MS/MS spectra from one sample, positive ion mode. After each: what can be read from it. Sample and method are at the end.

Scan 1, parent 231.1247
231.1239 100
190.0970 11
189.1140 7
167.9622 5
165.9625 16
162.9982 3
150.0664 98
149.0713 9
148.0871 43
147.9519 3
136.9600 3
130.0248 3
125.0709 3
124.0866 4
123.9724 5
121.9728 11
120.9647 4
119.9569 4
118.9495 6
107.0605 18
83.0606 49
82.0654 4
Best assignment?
The ion is C12H15N4O+. Another ion of the same compound would help confirm this. Confidence 0.90. Retention 403 s.
Peak formulas, by exact mass: 83.0606 = C4H7N2+ | 107.0605 = C6H7N2+ | 148.0871 = C8H10N3+ (loss of C4H5NO) | 149.0713 = C8H9N2O+ (loss of C4H6N2) | 150.0664 = C7H8N3O+ (loss of C5H7N) | 189.1140 = C10H13N4+ (loss of C2H2O) | 190.0970 = C10H12N3O+ (loss of C2H3N) | 231.1239 = precursor

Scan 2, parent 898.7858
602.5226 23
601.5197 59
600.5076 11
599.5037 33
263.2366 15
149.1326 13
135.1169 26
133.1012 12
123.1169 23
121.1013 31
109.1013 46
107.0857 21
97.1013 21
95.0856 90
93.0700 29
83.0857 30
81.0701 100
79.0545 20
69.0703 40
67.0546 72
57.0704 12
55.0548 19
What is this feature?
triacylglycerol; TG 54:5; C57H100O6; [M+NH4]+. Only the total of carbons and double bonds is known. Retention 408 s.
Peak formulas, by exact mass: 55.0548 = C4H7+ | 57.0704 = C4H9+ | 67.0546 = C5H7+ | 69.0703 = C5H9+ | 79.0545 = C6H7+ | 81.0701 = C6H9+ | 83.0857 = C6H11+ | 93.0700 = C7H9+ | 95.0856 = C7H11+ | 97.1013 = C7H13+ | 107.0857 = C8H11+ | 109.1013 = C8H13+ | 123.1169 = C9H15+ | 135.1169 = C10H15+ | 149.1326 = C11H17+ | 263.2366 = C18H31O+ | 599.5037 = C39H67O4+ | 601.5197 = C39H69O4+

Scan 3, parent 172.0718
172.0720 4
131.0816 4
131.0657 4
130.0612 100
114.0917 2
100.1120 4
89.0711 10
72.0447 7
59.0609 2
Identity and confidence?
Likely formula C6H9N3O3 ([M+H]+, ion C6H10N3O3+). Confidence 0.98. Retention 410 s.
Ranked candidates for C6H9N3O3 [M+H]+: CC(=O)NC1CNC(=O)NC1=O (in silico) (9%) | N-(4-methyl-2,5-dioxoimidazolidin-4-yl)acetamide, CC(=O)NC1(C)NC(=O)NC1=O (8%) | N-[(2,5-dioxoimidazolidin-4-yl)methyl]acetamide, CC(=O)NCC1NC(=O)NC1=O (7%) | N-(3-methyl-2,5-dioxoimidazolidin-4-yl)acetamide, CC(=O)NC1C(=O)NC(=O)N1C (5%) | none of these (71%)
Peak formulas, by exact mass: 72.0447 = C3H6NO+ | 89.0711 = C3H9N2O+ (loss of C3HNO2) | 130.0612 = C4H8N3O2+ (loss of C2H2O) | 172.0720 = precursor

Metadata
Sample origin: Rattus norvegicus
Mass spectrometer: Q Exactive
Material: feces
Data set: ONR RatStudy
